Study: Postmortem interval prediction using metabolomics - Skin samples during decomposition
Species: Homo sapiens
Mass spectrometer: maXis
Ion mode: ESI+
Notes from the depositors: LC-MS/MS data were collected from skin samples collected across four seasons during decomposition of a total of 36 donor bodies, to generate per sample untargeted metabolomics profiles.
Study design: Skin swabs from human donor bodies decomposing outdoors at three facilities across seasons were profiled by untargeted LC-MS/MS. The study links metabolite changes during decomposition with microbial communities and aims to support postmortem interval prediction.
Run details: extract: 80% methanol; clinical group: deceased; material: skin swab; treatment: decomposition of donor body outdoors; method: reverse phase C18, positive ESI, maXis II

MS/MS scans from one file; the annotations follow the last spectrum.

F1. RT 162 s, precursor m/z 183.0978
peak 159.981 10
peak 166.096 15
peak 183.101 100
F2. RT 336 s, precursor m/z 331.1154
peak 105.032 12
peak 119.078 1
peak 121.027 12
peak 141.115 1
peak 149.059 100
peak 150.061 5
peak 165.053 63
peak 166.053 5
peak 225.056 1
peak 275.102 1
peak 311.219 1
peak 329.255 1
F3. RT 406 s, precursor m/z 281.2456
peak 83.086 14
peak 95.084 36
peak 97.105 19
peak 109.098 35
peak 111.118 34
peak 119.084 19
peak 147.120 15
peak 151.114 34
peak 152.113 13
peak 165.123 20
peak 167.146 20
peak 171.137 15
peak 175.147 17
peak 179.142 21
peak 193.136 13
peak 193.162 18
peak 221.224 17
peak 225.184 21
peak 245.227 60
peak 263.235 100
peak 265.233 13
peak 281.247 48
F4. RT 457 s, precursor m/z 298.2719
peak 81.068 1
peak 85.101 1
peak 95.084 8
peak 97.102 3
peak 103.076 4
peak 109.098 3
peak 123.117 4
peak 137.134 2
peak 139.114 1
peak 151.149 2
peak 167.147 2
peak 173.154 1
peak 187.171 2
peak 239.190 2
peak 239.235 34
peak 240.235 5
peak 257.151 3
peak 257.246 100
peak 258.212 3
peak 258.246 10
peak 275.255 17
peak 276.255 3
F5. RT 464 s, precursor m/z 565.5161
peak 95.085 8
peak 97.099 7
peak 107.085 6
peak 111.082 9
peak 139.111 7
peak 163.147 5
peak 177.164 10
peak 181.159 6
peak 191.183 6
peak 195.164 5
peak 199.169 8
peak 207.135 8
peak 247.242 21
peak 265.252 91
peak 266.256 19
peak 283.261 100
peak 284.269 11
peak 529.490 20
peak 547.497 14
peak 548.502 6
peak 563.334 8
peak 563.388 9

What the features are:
F1 (183.0978): Ion C8H16NaO3+, likely [M+Na]+ of C8H16O3; structure open. Another ion of the same compound would help confirm this.
F2 (331.1154): Ion C18H19O6+, likely [M+H]+ of C18H18O6; structure open. Class: Benzene and substituted derivatives. Estimated probability 0.99.
Assigned peaks: 149.059 C9H9O2+ | 121.027 C7H5O2+ | 105.032 C7H5O+
Ranked candidates for C18H18O6 [M+H]+: O=C(OCCOCCOC(=O)c1ccc(O)cc1)c1ccccc1 (in silico), p=0.17 | O=C(OCCOCCOC(=O)c1ccccc1O)c1ccccc1 (in silico), p=0.06 | none of these, p=0.77
F3 (281.2456): The ion is C18H33O2+. Estimated probability 0.98.
Assigned peaks: 281.247 C18H33O2+ precursor | 263.235 C18H31O+ (H2O lost) | 245.227 C18H29+ (2 H2O lost) | 225.184 C14H25O2+ (C4H8 lost) | 179.142 C12H19O+ | 171.137 C10H19O2+ | 119.084 C9H11+ | 111.118 C8H15+ | 95.084 C7H11+ | 83.086 C6H11+
F4 (298.2719): The ion is C18H36NO2+. Estimated probability 0.95.
Assigned peaks: 257.246 C16H33O2+ (C2H3N lost) | 239.235 C16H31O+ (C2H5NO lost) | 103.076 C5H11O2+
F5 (565.5161): The ion is C36H69O4+. Class: Fatty Acyls.
Assigned peaks: 283.261 C18H35O2+ | 265.252 C18H33O+ | 247.242 C18H31+ | 199.169 C12H23O2+ | 181.159 C12H21O+ | 177.164 C13H21+ | 163.147 C12H19+ | 139.111 C9H15O+ | 111.082 C7H11O+ | 107.085 C8H11+ | 97.099 C7H13+ | 95.085 C7H11+
